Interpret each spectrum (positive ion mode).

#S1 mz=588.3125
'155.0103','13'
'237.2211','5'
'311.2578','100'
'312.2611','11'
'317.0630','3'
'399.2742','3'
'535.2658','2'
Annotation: C25H51NO12P+; most likely C25H47O12P as [M+NH4]+. No structure assigned. Class: Glycerophospholipids. Estimated probability 0.98. Retention time: 412 s.
Peak formulas, by exact mass: m/z 311.2578 C19H35O3+ | m/z 237.2211 C16H29O+ | m/z 155.0103 C3H8O5P+

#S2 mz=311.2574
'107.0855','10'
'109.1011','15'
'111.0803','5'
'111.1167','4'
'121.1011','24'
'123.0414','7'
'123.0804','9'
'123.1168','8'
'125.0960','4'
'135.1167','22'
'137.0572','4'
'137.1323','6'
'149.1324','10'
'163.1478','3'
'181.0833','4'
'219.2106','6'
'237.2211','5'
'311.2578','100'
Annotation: Ion formula C19H35O3+; adduct and structure open. Estimated probability 1.00. Retention time: 401 s.
Peak formulas, by exact mass: m/z 311.2578 C19H35O3+ precursor | m/z 237.2211 C16H29O+ (loss of C3H6O2) | m/z 219.2106 C16H27+ (loss of C3H8O3) | m/z 163.1478 C12H19+ | m/z 149.1324 C11H17+ | m/z 137.1323 C10H17+ | m/z 135.1167 C10H15+ | m/z 125.0960 C8H13O+ | m/z 123.1168 C9H15+ | m/z 123.0804 C8H11O+ | m/z 121.1011 C9H13+ | m/z 111.1167 C8H15+ | m/z 111.0803 C7H11O+ | m/z 109.1011 C8H13+ | m/z 107.0855 C8H11+

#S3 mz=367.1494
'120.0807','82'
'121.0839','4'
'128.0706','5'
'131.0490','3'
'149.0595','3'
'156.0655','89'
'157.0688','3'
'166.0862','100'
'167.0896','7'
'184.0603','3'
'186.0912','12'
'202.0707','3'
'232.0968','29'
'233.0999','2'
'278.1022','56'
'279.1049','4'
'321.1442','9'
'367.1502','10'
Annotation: C17H23N2O7+; most likely C17H22N2O7 as [M+H]+. No structure assigned. Estimated probability 0.94. Retention time: 101 s.
Ranked candidates for C17H22N2O7 [M+H]+: CC(NC(CCC(=O)NC(Cc1ccccc1)C(=O)O)C(=O)O)C(=O)O (in silico): 17% | none of these: 83%
Peak formulas, by exact mass: m/z 367.1502 C17H23N2O7+ precursor | m/z 321.1442 C16H21N2O5+ (loss of CH2O2) | m/z 278.1022 C14H16NO5+ (loss of C3H7NO2) | m/z 232.0968 C13H14NO3+ | m/z 186.0912 C12H12NO+ | m/z 166.0862 C9H12NO2+ | m/z 156.0655 C7H10NO3+ | m/z 128.0706 C6H10NO2+ | m/z 120.0807 C8H10N+

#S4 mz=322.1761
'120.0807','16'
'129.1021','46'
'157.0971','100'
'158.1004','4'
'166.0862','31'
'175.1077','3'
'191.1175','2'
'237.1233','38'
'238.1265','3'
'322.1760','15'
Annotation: C16H24N3O4+; most likely C16H23N3O4 as [M+H]+. No structure assigned. Estimated probability 0.94. Retention time: 120 s.
Peak formulas, by exact mass: m/z 322.1760 C16H24N3O4+ precursor | m/z 237.1233 C12H17N2O3+ (loss of C4H7NO) | m/z 166.0862 C9H12NO2+ | m/z 157.0971 C7H13N2O2+ | m/z 129.1021 C6H13N2O+ | m/z 120.0807 C8H10N+

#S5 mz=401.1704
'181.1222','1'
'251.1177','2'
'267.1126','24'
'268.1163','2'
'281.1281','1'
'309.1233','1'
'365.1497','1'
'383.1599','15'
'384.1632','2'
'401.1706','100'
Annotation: Tentative composition C21H25N2O6+. Estimated probability 0.61. Retention time: 241 s.
Peak formulas, by exact mass: m/z 401.1706 C21H25N2O6+ precursor | m/z 383.1599 C21H23N2O5+ (loss of H2O) | m/z 365.1497 C21H21N2O4+ (loss of 2 H2O) | m/z 281.1281 C17H17N2O2+ | m/z 267.1126 C16H15N2O2+ | m/z 251.1177 C16H15N2O+

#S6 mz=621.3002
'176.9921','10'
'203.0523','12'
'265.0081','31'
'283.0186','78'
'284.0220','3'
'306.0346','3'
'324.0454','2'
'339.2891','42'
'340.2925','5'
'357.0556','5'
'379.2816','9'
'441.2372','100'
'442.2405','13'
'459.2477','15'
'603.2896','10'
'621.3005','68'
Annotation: C27H51NaO12P+; most likely C27H51O12P as [M+Na]+. No structure assigned. Estimated probability 0.98. Retention time: 448 s.
Peak formulas, by exact mass: m/z 621.3005 C27H51NaO12P+ precursor | m/z 603.2896 C27H49NaO11P+ (loss of H2O) | m/z 459.2477 C21H41NaO7P+ | m/z 441.2372 C21H39NaO6P+ | m/z 379.2816 C21H40NaO4+ | m/z 357.0556 C9H19NaO11P+ | m/z 339.2891 C21H39O3+ | m/z 283.0186 C6H13NaO9P+ | m/z 265.0081 C6H11NaO8P+ | m/z 203.0523 C6H12NaO6+ | m/z 176.9921 C3H7NaO5P+

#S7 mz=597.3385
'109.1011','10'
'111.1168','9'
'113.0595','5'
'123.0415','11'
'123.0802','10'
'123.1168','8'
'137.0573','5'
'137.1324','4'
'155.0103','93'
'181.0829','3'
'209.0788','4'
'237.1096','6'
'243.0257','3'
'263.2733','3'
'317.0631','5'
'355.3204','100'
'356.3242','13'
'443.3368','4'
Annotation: Ion formula C28H54O11P+; adduct and structure open. Another ion of the same compound would help confirm this. Estimated probability 0.93. Retention time: 494 s.
Peak formulas, by exact mass: m/z 355.3204 C22H43O3+ | m/z 317.0631 C9H18O10P+ | m/z 155.0103 C3H8O5P+ | m/z 137.1324 C10H17+ | m/z 123.1168 C9H15+ | m/z 123.0802 C8H11O+ | m/z 113.0595 C6H9O2+ | m/z 111.1168 C8H15+ | m/z 109.1011 C8H13+

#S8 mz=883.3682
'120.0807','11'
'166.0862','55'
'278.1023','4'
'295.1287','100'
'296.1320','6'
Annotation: No confident match or formula. Retention time: 95 s.

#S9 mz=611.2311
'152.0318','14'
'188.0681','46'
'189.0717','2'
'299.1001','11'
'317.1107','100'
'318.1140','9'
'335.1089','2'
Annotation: Ion formula C28H36N4NaO10+; adduct and structure open. Estimated probability 0.98. Retention time: 92 s.
Peak formulas, by exact mass: m/z 188.0681 C9H11NNaO2+ | m/z 152.0318 C5H7NNaO3+

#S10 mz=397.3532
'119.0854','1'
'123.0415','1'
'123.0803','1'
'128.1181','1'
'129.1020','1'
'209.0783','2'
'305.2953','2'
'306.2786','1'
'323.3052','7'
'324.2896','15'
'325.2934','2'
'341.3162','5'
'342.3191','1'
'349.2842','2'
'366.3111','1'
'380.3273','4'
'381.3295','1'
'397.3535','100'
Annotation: Tentative composition C22H45N4O2+. Estimated probability 0.59. Retention time: 395 s.
Peak formulas, by exact mass: m/z 397.3535 C22H45N4O2+ precursor | m/z 380.3273 C22H42N3O2+ (loss of NH3) | m/z 366.3111 C21H40N3O2+ (loss of CH5N) | m/z 341.3162 C20H41N2O2+ (loss of C2H4N2) | m/z 324.2896 C20H38NO2+ (loss of C2H7N3) | m/z 323.3052 C20H39N2O+ (loss of C2H6N2O) | m/z 306.2786 C20H36NO+ (loss of C2H9N3O) | m/z 305.2953 C20H37N2+ (loss of C2H8N2O2) | m/z 129.1020 C6H13N2O+ | m/z 128.1181 C6H14N3+ | m/z 123.0803 C8H11O+ | m/z 119.0854 C9H11+

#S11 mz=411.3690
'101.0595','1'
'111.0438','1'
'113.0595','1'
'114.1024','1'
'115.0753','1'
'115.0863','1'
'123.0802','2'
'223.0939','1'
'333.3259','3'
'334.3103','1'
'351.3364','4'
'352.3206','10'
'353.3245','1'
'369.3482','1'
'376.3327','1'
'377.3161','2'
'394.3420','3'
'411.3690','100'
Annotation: C23H47N4O2+; most likely C23H46N4O2 as [M+H]+. No structure assigned. Estimated probability 0.97. Retention time: 425 s.
Ranked candidates for C23H46N4O2 [M+H]+: CCCCCCCCCC(=O)CCCCCCCC(=O)NCCCCNC(=N)N (in silico): 8% | CCCCCCCCC(=O)CCCCCCCCC(=O)NCCCCNC(=N)N (in silico): 6% | CCCCCCCC(=O)CCCCCCCCCC(=O)NCCCCNC(=N)N (in silico): 3% | CCCCCCCCCCC(=O)CCCCCCC(=O)NCCCCNC(=N)N (in silico): 3% | none of these: 80%
Peak formulas, by exact mass: m/z 411.3690 C23H47N4O2+ precursor | m/z 394.3420 C23H44N3O2+ (loss of NH3) | m/z 376.3327 C23H42N3O+ (loss of H2O + NH3) | m/z 369.3482 C22H45N2O2+ (loss of CH2N2) | m/z 352.3206 C22H42NO2+ (loss of CH5N3) | m/z 351.3364 C22H43N2O+ (loss of CH4N2O) | m/z 334.3103 C22H40NO+ (loss of CH7N3O) | m/z 333.3259 C22H41N2+ (loss of CH6N2O2) | m/z 123.0802 C8H11O+ | m/z 115.0863 C5H11N2O+ | m/z 115.0753 C6H11O2+ | m/z 114.1024 C5H12N3+ | m/z 113.0595 C6H9O2+ | m/z 111.0438 C6H7O2+ | m/z 101.0595 C5H9O2+

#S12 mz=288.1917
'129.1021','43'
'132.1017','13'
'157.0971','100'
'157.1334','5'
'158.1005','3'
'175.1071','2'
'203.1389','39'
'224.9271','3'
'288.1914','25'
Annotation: C13H26N3O4+; most likely C13H25N3O4 as [M+H]+. No structure assigned. Estimated probability 0.99. Retention time: 97 s.
Peak formulas, by exact mass: m/z 288.1914 C13H26N3O4+ precursor | m/z 203.1389 C9H19N2O3+ (loss of C4H7NO) | m/z 157.1334 C8H17N2O+ | m/z 157.0971 C7H13N2O2+ | m/z 132.1017 C6H14NO2+ | m/z 129.1021 C6H13N2O+

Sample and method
Source: Streptomyces sp.
Instrument: Q Exactive
Method: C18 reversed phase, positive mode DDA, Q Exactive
Material: culture extract
Medium: ISP-2 agar
Time: 14 days
Extract: methanol
Title: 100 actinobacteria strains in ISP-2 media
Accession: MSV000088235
